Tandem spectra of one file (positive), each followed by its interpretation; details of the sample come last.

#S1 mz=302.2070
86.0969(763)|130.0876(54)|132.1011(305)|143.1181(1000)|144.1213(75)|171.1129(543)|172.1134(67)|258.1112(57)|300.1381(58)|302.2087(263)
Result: Ion C14H28N3O4+, likely [M+H]+ of C14H27N3O4; structure open. Estimated probability 0.95. Observed at 145 s.
Assigned peaks: 302.2087 = C14H28N3O4+ (precursor); 171.1129 = C8H15N2O2+ (loss of C6H13NO2); 143.1181 = C7H15N2O+ (loss of C7H13NO3); 132.1011 = C6H14NO2+ (loss of C8H14N2O2); 86.0969 = C5H12N+
Ranked candidates for C14H27N3O4 [M+H]+: Gly-Ile-Ile, CCC(C)C(NC(=O)C(NC(=O)CN)C(C)CC)C(=O)O 0.17; Gly-Leu-Ile, CCC(C)C(NC(=O)C(CC(C)C)NC(=O)CN)C(=O)O 0.05; Gly-Ile-Leu, CCC(C)C(NC(=O)CN)C(=O)NC(CC(C)C)C(=O)O 0.04; not listed 0.74

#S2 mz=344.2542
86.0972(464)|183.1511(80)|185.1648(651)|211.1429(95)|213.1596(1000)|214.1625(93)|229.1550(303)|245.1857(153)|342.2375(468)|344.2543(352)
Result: Ion C17H34N3O4+, likely [M+H]+ of C17H33N3O4; structure open. Estimated probability 1.00. Observed at 146 s.
Assigned peaks: 344.2543 = C17H34N3O4+ (precursor); 245.1857 = C12H25N2O3+ (loss of C5H9NO); 229.1550 = C11H21N2O3+ (loss of C6H13NO); 213.1596 = C11H21N2O2+ (loss of C6H13NO2); 185.1648 = C10H21N2O+ (loss of C7H13NO3); 86.0972 = C5H12N+

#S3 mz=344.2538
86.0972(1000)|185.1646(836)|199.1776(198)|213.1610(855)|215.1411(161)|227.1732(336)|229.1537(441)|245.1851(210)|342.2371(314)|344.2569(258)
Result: Ion C17H34N3O4+, likely [M+H]+ of C17H33N3O4; structure open. Estimated probability 0.97. Observed at 147 s.
Assigned peaks: 344.2569 = C17H34N3O4+ (precursor); 245.1851 = C12H25N2O3+ (loss of C5H9NO); 229.1537 = C11H21N2O3+ (loss of C6H13NO); 185.1646 = C10H21N2O+ (loss of C7H13NO3); 86.0972 = C5H12N+

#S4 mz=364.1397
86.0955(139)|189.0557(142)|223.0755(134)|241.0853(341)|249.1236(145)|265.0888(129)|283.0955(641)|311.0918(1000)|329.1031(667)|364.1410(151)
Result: Ion C18H22NO7+, likely [M+NH4]+ of C18H18O7; structure open. Estimated probability 0.93. Observed at 166 s.
Assigned peaks: 364.1410 = C18H22NO7+ (precursor); 329.1031 = C18H17O6+ (loss of H2O + NH3); 311.0918 = C18H15O5+ (loss of 2 H2O + NH3); 283.0955 = C17H15O4+ (loss of CH7NO3); 241.0853 = C15H13O3+ (loss of C3H9NO4); 223.0755 = C15H11O2+ (loss of C3H11NO5)

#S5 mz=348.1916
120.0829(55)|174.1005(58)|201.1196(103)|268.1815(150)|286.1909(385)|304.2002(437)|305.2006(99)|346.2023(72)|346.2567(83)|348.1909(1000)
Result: Not annotated. Observed at 173 s.

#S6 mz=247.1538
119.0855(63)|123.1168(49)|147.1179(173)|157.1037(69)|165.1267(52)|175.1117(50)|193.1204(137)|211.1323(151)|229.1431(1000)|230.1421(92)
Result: Composition C12H23O5+; not identified further. This ion alone may not settle the call. Estimated probability 0.91. Observed at 180 s.
Assigned peaks: 229.1431 = C12H21O4+ (loss of H2O); 211.1323 = C12H19O3+ (loss of 2 H2O); 175.1117 = C12H15O+ (loss of H8O4); 165.1267 = C11H17O+ (loss of CH6O4); 123.1168 = C9H15+ (loss of C3H8O5); 119.0855 = C9H11+ (loss of C3H12O5)

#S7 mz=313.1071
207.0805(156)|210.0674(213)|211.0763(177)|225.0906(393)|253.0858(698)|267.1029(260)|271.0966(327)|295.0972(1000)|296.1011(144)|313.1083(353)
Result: Composition C18H17O5+; not identified further. Estimated probability 0.98. Observed at 180 s.
Assigned peaks: 313.1083 = C18H17O5+ (precursor); 295.0972 = C18H15O4+ (loss of H2O); 271.0966 = C16H15O4+ (loss of C2H2O); 253.0858 = C16H13O3+ (loss of C2H4O2); 225.0906 = C15H13O2+ (loss of C3H4O3); 211.0763 = C14H11O2+ (loss of C4H6O3); 210.0674 = C14H10O2+•; 207.0805 = C15H11O+ (loss of C3H6O4)
Ranked candidates: 3-[8-(2-carboxyethyl)dibenzofuran-2-yl]propanoic acid, O=C(O)CCc1ccc2oc3ccc(CCC(=O)O)cc3c2c1 as [M+H]+ 0.07; O=C(O)CCc1ccc(O)c(-c2cc(CCC(=O)O)ccc2O)c1 as [M+H-H2O]+ 0.03; not listed 0.90

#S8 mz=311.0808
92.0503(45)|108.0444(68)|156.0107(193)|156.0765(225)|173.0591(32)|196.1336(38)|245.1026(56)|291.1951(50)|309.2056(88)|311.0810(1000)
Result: [M+H]+ of C12H14N4O4S: Sulfadimethoxine, COc1cc(NS(=O)(=O)c2ccc(N)cc2)nc(OC)n1, or an isomer much like it. Class: Benzene and substituted derivatives. Estimated probability 0.94. Observed at 195 s.
Assigned peaks: 311.0810 = C12H15N4O4S+ (precursor); 245.1026 = C12H13N4O2+ (loss of H2O2S); 156.0765 = C6H10N3O2+ (loss of C6H5NO2S); 156.0107 = C6H6NO2S+ (loss of C6H9N3O2); 108.0444 = C6H6NO+; 92.0503 = C6H6N+
Ranked candidates for C12H14N4O4S [M+H]+: Sulfadimethoxine, COc1cc(NS(=O)(=O)c2ccc(N)cc2)nc(OC)n1 0.37; sulphamoprine, COc1cc(OC)nc(NS(=O)(=O)c2ccc(N)cc2)n1 0.09; Sulfadoxine, COc1ncnc(NS(=O)(=O)c2ccc(N)cc2)c1OC 0.05; not listed 0.49

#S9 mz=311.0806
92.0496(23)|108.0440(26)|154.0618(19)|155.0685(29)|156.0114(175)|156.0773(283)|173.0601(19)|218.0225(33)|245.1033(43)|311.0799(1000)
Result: Neutral formula C12H14N4O4S ([M+H]+); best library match Sulfadimethoxine, SMILES COc1cc(NS(=O)(=O)c2ccc(N)cc2)nc(OC)n1. The spectrum does not separate it from Sulfadoxine (COc1ncnc(NS(=O)(=O)c2ccc(N)cc2)c1OC). Observed at 196 s.
Assigned peaks: 311.0799 = C12H15N4O4S+ (precursor); 245.1033 = C12H13N4O2+ (loss of H2O2S); 218.0225 = C6H8N3O4S+ (loss of C6H7N); 156.0773 = C6H10N3O2+ (loss of C6H5NO2S); 156.0114 = C6H6NO2S+ (loss of C6H9N3O2); 155.0685 = C6H9N3O2+•; 154.0618 = C6H8N3O2+ (loss of C6H7NO2S); 108.0440 = C6H6NO+; 92.0496 = C6H6N+

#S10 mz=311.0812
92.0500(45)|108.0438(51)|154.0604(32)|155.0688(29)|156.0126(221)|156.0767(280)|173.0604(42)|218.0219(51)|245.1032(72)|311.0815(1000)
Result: [M+H]+ of C12H14N4O4S: Sulfadimethoxine, COc1cc(NS(=O)(=O)c2ccc(N)cc2)nc(OC)n1, or an isomer much like it. Class: Benzene and substituted derivatives. Estimated probability 0.96. Observed at 199 s.
Assigned peaks: 311.0815 = C12H15N4O4S+ (precursor); 245.1032 = C12H13N4O2+ (loss of H2O2S); 156.0767 = C6H10N3O2+ (loss of C6H5NO2S); 155.0688 = C6H9N3O2+•; 154.0604 = C6H8N3O2+ (loss of C6H7NO2S); 108.0438 = C6H6NO+; 92.0500 = C6H6N+
Ranked candidates for C12H14N4O4S [M+H]+: Sulfadimethoxine, COc1cc(NS(=O)(=O)c2ccc(N)cc2)nc(OC)n1 0.38; sulphamoprine, COc1cc(OC)nc(NS(=O)(=O)c2ccc(N)cc2)n1 0.09; Sulfadoxine, COc1ncnc(NS(=O)(=O)c2ccc(N)cc2)c1OC 0.05; not listed 0.48

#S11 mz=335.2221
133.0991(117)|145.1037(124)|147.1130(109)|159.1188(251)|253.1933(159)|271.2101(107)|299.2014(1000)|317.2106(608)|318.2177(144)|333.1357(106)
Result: Composition C20H31O4+; not identified further. Estimated probability 0.99. Observed at 202 s.
Assigned peaks: 317.2106 = C20H29O3+ (loss of H2O); 299.2014 = C20H27O2+ (loss of 2 H2O)

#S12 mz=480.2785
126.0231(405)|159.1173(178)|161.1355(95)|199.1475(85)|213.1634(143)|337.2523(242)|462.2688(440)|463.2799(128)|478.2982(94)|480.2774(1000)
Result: Composition C26H42NO5S+; not identified further. Class: Steroids and steroid derivatives. Estimated probability 0.98. Observed at 211 s.
Assigned peaks: 480.2774 = C26H42NO5S+ (precursor); 462.2688 = C26H40NO4S+ (loss of H2O); 337.2523 = C24H33O+ (loss of C2H9NO4S); 213.1634 = C16H21+; 199.1475 = C15H19+; 161.1355 = C9H21S+; 159.1173 = C12H15+

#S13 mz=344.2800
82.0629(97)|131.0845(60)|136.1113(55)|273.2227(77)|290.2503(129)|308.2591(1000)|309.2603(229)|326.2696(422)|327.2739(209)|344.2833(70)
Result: Composition C19H38NO4+; not identified further. Estimated probability 1.00. Observed at 224 s.
Assigned peaks: 344.2833 = C19H38NO4+ (precursor); 326.2696 = C19H36NO3+ (loss of H2O); 308.2591 = C19H34NO2+ (loss of 2 H2O); 136.1113 = C9H14N+

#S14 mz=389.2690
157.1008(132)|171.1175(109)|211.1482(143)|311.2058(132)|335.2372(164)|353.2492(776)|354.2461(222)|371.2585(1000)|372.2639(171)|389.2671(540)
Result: Composition C24H37O4+; not identified further. Class: Steroids and steroid derivatives. Estimated probability 1.00. Observed at 232 s.
Assigned peaks: 389.2671 = C24H37O4+ (precursor); 371.2585 = C24H35O3+ (loss of H2O); 335.2372 = C24H31O+ (loss of 3 H2O); 211.1482 = C16H19+ (loss of C8H18O4); 171.1175 = C13H15+; 157.1008 = C12H13+

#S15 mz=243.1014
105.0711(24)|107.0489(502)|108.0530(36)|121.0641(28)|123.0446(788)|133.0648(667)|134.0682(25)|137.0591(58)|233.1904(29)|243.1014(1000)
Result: Equol, C15H14O3, [M+H]+, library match (level 2). SMILES Oc1ccc(C2COc3cc(O)ccc3C2)cc1. (Phenylpropanoids and polyketides > Isoflavonoids). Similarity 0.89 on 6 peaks. Observed at 240 s.
Assigned peaks: 243.1014 = C15H15O3+ (precursor); 137.0591 = C8H9O2+ (loss of C7H6O); 133.0648 = C9H9O+ (loss of C6H6O2); 123.0446 = C7H7O2+ (loss of C8H8O); 121.0641 = C8H9O+ (loss of C7H6O2); 107.0489 = C7H7O+ hydroxybenzyl

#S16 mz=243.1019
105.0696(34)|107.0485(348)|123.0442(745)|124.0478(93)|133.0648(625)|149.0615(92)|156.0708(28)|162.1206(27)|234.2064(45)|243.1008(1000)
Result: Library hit: Equol; C15H14O3; [M+H]+; Oc1ccc(C2COc3cc(O)ccc3C2)cc1. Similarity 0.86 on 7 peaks. Observed at 241 s.
Assigned peaks: 243.1008 = C15H15O3+ (precursor); 133.0648 = C9H9O+ (loss of C6H6O2); 123.0442 = C7H7O2+ (loss of C8H8O); 107.0485 = C7H7O+ hydroxybenzyl; 105.0696 = C8H9+ (loss of C7H6O3)

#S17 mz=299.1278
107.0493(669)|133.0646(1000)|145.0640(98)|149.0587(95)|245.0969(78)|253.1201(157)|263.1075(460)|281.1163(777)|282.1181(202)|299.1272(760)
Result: [M+H]+, C18H18O4, O=C1OCC(Cc2cccc(O)c2)C1Cc1cccc(O)c1, Enterolactone [level 2]. Observed at 246 s.
Assigned peaks: 299.1272 = C18H19O4+ (precursor); 281.1163 = C18H17O3+ (loss of H2O); 263.1075 = C18H15O2+ (loss of 2 H2O); 245.0969 = C18H13O+ (loss of 3 H2O); 149.0587 = C9H9O2+ (loss of C9H10O2); 145.0640 = C10H9O+ (loss of C8H10O3); 133.0646 = C9H9O+ (loss of C9H10O3); 107.0493 = C7H7O+ from *Cc1cccc(O)c1

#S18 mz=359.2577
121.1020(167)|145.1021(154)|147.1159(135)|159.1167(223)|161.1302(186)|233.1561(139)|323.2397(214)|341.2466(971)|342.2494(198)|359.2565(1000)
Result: Composition C23H35O3+; not identified further. Estimated probability 1.00. Observed at 249 s.
Assigned peaks: 359.2565 = C23H35O3+ (precursor); 341.2466 = C23H33O2+ (loss of H2O); 159.1167 = C12H15+; 147.1159 = C11H15+; 145.1021 = C11H13+; 121.1020 = C9H13+

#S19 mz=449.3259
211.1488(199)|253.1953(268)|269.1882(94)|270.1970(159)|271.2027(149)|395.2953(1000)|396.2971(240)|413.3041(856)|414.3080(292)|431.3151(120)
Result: Composition C27H45O5+; not identified further. Class: Steroids and steroid derivatives. Estimated probability 0.99. Observed at 252 s.
Assigned peaks: 431.3151 = C27H43O4+ (loss of H2O); 413.3041 = C27H41O3+ (loss of 2 H2O); 395.2953 = C27H39O2+ (loss of 3 H2O); 270.1970 = C19H26O+•; 211.1488 = C16H19+
Ranked candidates for C27H46O6 [M+H-H2O]+: CC(CCCC(C)C1C(O)CC2C3C(O)CC4CC(O)CCC4(C)C3CC(O)C21C)C(=O)O 0.10; not listed 0.90

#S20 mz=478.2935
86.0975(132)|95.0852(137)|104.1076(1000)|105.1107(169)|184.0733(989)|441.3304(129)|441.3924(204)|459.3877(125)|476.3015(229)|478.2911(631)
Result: Fragments are those of a lysophosphatidylcholine. Mass fits LPC 15:2, C23H44NO7P, as [M+H]+. Observed at 253 s.
Assigned peaks: 478.2911 = C23H45NO7P+ (precursor); 184.0733 = C5H15NO4P+; 104.1076 = C5H14NO+; 95.0852 = C7H11+

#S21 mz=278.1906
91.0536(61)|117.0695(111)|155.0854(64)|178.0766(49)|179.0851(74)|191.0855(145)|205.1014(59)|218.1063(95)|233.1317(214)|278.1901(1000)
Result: Composition C20H24N+; not identified further. Estimated probability 1.00. Observed at 260 s.
Assigned peaks: 278.1901 = C20H24N+ (precursor); 233.1317 = C18H17+ (loss of C2H7N); 205.1014 = C16H13+ (loss of C4H11N); 191.0855 = C15H11+ (loss of C5H13N); 179.0851 = C14H11+ (loss of C6H13N); 155.0854 = C12H11+ (loss of C8H13N); 117.0695 = C9H9+ (loss of C11H15N); 91.0536 = C7H7+ (loss of C13H17N)

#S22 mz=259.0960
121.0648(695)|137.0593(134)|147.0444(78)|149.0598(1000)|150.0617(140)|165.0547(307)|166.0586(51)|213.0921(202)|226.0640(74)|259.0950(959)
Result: [M+H]+ of C15H14O4: O-Desmethylangolensin, CC(C(=O)c1ccc(O)cc1O)c1ccc(O)cc1. Class: Stilbenes. Estimated probability 0.96. Observed at 262 s.
Assigned peaks: 259.0950 = C15H15O4+ (precursor); 165.0547 = C9H9O3+ from *C(C)C(=O)c1ccc(O)cc1O; 149.0598 = C9H9O2+ from *C(=O)C(C)c1ccc(O)cc1; 147.0444 = C9H7O2+ (loss of C6H8O2); 137.0593 = C8H9O2+ (loss of C7H6O2); 121.0648 = C8H9O+ from *C(C)c1ccc(O)cc1
Ranked candidates for C15H14O4 [M+H]+: O-Desmethylangolensin, CC(C(=O)c1ccc(O)cc1O)c1ccc(O)cc1 0.96; not listed 0.04

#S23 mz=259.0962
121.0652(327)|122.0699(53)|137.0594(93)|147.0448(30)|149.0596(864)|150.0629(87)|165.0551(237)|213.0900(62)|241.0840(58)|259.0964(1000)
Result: [M+H]+ of C15H14O4: O-Desmethylangolensin, CC(C(=O)c1ccc(O)cc1O)c1ccc(O)cc1. Class: Stilbenes. Estimated probability 0.97. Observed at 264 s.
Assigned peaks: 259.0964 = C15H15O4+ (precursor); 165.0551 = C9H9O3+ from *C(C)C(=O)c1ccc(O)cc1O; 149.0596 = C9H9O2+ from *C(=O)C(C)c1ccc(O)cc1; 137.0594 = C8H9O2+ (loss of C7H6O2); 121.0652 = C8H9O+ from *C(C)c1ccc(O)cc1
Ranked candidates for C15H14O4 [M+H]+: O-Desmethylangolensin, CC(C(=O)c1ccc(O)cc1O)c1ccc(O)cc1 0.97; not listed 0.03

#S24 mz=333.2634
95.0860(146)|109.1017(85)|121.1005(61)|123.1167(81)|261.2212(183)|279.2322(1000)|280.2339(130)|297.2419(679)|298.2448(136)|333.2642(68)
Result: Ion C18H37O5+, likely [M+H]+ of C18H36O5; structure open. Class: Fatty Acyls. Estimated probability 0.99. Observed at 266 s.
Assigned peaks: 333.2642 = C18H37O5+ (precursor); 297.2419 = C18H33O3+ (loss of 2 H2O); 279.2322 = C18H31O2+ (loss of 3 H2O); 261.2212 = C18H29O+ (loss of H8O4); 123.1167 = C9H15+; 121.1005 = C9H13+; 109.1017 = C8H13+; 95.0860 = C7H11+

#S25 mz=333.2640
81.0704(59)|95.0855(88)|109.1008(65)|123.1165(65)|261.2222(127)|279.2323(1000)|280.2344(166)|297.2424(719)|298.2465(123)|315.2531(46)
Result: Ion C18H37O5+, likely [M+H]+ of C18H36O5; structure open. Class: Fatty Acyls. Estimated probability 0.99. Observed at 267 s.
Assigned peaks: 315.2531 = C18H35O4+ (loss of H2O); 297.2424 = C18H33O3+ (loss of 2 H2O); 279.2323 = C18H31O2+ (loss of 3 H2O); 261.2222 = C18H29O+ (loss of H8O4); 123.1165 = C9H15+; 109.1008 = C8H13+; 95.0855 = C7H11+; 81.0704 = C6H9+

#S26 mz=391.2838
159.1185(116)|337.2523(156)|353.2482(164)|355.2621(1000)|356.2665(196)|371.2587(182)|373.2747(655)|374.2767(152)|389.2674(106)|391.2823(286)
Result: Composition C24H39O4+; not identified further. Class: Steroids and steroid derivatives. Estimated probability 1.00. Observed at 269 s.
Assigned peaks: 391.2823 = C24H39O4+ (precursor); 373.2747 = C24H37O3+ (loss of H2O); 355.2621 = C24H35O2+ (loss of 2 H2O); 337.2523 = C24H33O+ (loss of 3 H2O)

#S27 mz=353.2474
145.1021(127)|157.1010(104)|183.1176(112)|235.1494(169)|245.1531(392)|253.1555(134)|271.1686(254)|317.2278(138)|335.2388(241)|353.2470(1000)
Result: Composition C24H33O2+; not identified further. Class: Steroids and steroid derivatives. Estimated probability 1.00. Observed at 289 s.
Assigned peaks: 353.2470 = C24H33O2+ (precursor); 271.1686 = C18H23O2+ (loss of C6H10); 245.1531 = C16H21O2+ (loss of C8H12); 183.1176 = C14H15+ (loss of C10H18O2); 157.1010 = C12H13+ (loss of C12H20O2); 145.1021 = C11H13+

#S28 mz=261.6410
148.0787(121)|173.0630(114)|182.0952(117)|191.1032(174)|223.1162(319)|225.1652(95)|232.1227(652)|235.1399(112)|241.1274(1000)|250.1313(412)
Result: No confident match or formula. Observed at 289 s.

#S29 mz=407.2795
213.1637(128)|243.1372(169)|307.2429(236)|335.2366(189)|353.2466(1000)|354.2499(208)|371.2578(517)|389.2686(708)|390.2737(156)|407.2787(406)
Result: C24H38O5, [M+H]+: 3-alpha-7-beta-12-keto or an isomer (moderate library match). CC(CCC(=O)O)C1CCC2C3C(O)CC4CC(O)CCC4(C)C3CC(=O)C12C Alternative with the same formula: 7-Ketodeoxycholic acid (CC(CCC(=O)O)C1CCC2C3C(=O)CC4CC(O)CCC4(C)C3CC(O)C12C). Observed at 290 s.
Assigned peaks: 407.2787 = C24H39O5+ (precursor); 389.2686 = C24H37O4+ (loss of H2O); 371.2578 = C24H35O3+ (loss of 2 H2O); 353.2466 = C24H33O2+ (loss of 3 H2O); 335.2366 = C24H31O+ (loss of H8O4); 307.2429 = C23H31+ (loss of CH8O5); 213.1637 = C16H21+ (loss of C8H18O5)

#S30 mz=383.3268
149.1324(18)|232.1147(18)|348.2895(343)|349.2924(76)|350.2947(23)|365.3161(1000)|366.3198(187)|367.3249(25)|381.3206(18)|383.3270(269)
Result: Ion C22H43N2O3+, likely [M+H]+ of C22H42N2O3; structure open. Estimated probability 0.97. Observed at 291 s.
Assigned peaks: 383.3270 = C22H43N2O3+ (precursor); 365.3161 = C22H41N2O2+ (loss of H2O); 348.2895 = C22H38NO2+ (loss of H2O + NH3)

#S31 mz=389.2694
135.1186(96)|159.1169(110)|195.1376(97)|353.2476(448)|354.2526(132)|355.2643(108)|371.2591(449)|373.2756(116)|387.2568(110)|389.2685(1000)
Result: Composition C24H37O4+; not identified further. Class: Steroids and steroid derivatives. Estimated probability 0.97. Observed at 310 s.
Assigned peaks: 389.2685 = C24H37O4+ (precursor); 371.2591 = C24H35O3+ (loss of H2O); 353.2476 = C24H33O2+ (loss of 2 H2O); 195.1376 = C12H19O2+ (loss of C12H18O2); 159.1169 = C12H15+
Ranked candidates for C24H36O4 [M+H]+: 3,12-Diketocholanic acid, CC(CCC(=O)O)C1CCC2C3CCC4CC(=O)CCC4(C)C3CC(=O)C12C 0.11; 3,7-Diketocholanic acid, CC(CCC(=O)O)C1CCC2C3C(=O)CC4CC(=O)CCC4(C)C3CCC12C 0.08; 3,6-Diketocholanic acid, CC(CCC(=O)O)C1CCC2C3CC(=O)C4CC(=O)CCC4(C)C3CCC12C 0.03; not listed 0.78

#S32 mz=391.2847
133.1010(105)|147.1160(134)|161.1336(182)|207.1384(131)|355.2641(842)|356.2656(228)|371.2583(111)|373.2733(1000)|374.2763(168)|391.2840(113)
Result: Composition C24H39O4+; not identified further. Estimated probability 1.00. Observed at 315 s.
Assigned peaks: 391.2840 = C24H39O4+ (precursor); 373.2733 = C24H37O3+ (loss of H2O); 355.2641 = C24H35O2+ (loss of 2 H2O); 207.1384 = C13H19O2+ (loss of C11H20O2); 147.1160 = C11H15+; 133.1010 = C10H13+

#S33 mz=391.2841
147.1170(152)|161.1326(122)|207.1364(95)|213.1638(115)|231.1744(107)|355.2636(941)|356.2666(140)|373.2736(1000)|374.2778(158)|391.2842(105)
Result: Composition C24H39O4+; not identified further. Class: Steroids and steroid derivatives. Estimated probability 1.00. Observed at 316 s.
Assigned peaks: 391.2842 = C24H39O4+ (precursor); 373.2736 = C24H37O3+ (loss of H2O); 355.2636 = C24H35O2+ (loss of 2 H2O); 231.1744 = C16H23O+ (loss of C8H16O3); 213.1638 = C16H21+ (loss of C8H18O4); 161.1326 = C12H17+; 147.1170 = C11H15+

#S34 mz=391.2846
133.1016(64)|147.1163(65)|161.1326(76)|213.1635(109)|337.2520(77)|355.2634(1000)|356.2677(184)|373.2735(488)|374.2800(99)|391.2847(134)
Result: Composition C24H39O4+; not identified further. Estimated probability 1.00. Observed at 317 s.
Assigned peaks: 391.2847 = C24H39O4+ (precursor); 373.2735 = C24H37O3+ (loss of H2O); 355.2634 = C24H35O2+ (loss of 2 H2O); 337.2520 = C24H33O+ (loss of 3 H2O); 213.1635 = C16H21+ (loss of C8H18O4); 161.1326 = C12H17+; 147.1163 = C11H15+; 133.1016 = C10H13+

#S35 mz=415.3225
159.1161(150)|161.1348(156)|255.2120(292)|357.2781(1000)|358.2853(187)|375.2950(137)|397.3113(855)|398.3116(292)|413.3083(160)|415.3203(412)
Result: Composition C27H43O3+; not identified further. Class: Steroids and steroid derivatives. Estimated probability 1.00. Observed at 333 s.
Assigned peaks: 415.3203 = C27H43O3+ (precursor); 397.3113 = C27H41O2+ (loss of H2O); 358.2853 = C24H38O2+•; 357.2781 = C24H37O2+ (loss of C3H6O); 159.1161 = C12H15+

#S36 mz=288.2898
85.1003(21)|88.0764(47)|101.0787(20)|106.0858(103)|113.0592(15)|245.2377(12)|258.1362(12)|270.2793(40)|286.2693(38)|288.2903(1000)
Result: Composition C17H38NO2+; not identified further. Estimated probability 0.99. Observed at 334 s.
Assigned peaks: 288.2903 = C17H38NO2+ (precursor); 270.2793 = C17H36NO+ (loss of H2O); 106.0858 = C4H12NO2+ (loss of C13H26); 88.0764 = C4H10NO+; 85.1003 = C6H13+
Ranked candidates for C17H34O2 [M+NH4]+: FA 17:0, CCCCCCCCCCCCCCCCC(=O)O 0.30; Methyl hexadecanoate, CCCCCCCCCCCCCCCC(=O)OC 0.24; not listed 0.46

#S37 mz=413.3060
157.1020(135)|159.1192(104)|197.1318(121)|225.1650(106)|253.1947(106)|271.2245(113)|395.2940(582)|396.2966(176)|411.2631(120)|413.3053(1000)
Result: Composition C27H41O3+; not identified further. Estimated probability 0.93. Observed at 342 s.
Assigned peaks: 413.3053 = C27H41O3+ (precursor); 395.2940 = C27H39O2+ (loss of H2O); 253.1947 = C19H25+ (loss of C8H16O3); 197.1318 = C15H17+; 157.1020 = C12H13+
Ranked candidates for C27H40O3 [M+H]+: Calcipotriol, C=C1C(=CC=C2CCCC3(C)C2CCC3C(C)C=CC(O)C2CC2)CC(O)CC1O 0.14; CC1=C(C=CC2=CCCC3(C)C2CCC3C(C)C=CC(O)C2CC2)CC(O)CC1O 0.03; not listed 0.83

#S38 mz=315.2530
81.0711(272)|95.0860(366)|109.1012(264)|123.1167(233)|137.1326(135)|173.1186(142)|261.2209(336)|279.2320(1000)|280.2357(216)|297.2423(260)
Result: Composition C18H35O4+; not identified further. Estimated probability 1.00. Observed at 347 s.
Assigned peaks: 297.2423 = C18H33O3+ (loss of H2O); 279.2320 = C18H31O2+ (loss of 2 H2O); 261.2209 = C18H29O+ (loss of 3 H2O); 137.1326 = C10H17+ (loss of C8H18O4); 123.1167 = C9H15+ (loss of C9H20O4); 109.1012 = C8H13+; 95.0860 = C7H11+

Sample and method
Organism: Mus musculus
Mass spectrometer: maXis
Preparation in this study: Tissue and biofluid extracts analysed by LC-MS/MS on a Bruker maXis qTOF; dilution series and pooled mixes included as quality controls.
Treatment: poly I:C, no Streptococcus
Material: cecum
Project: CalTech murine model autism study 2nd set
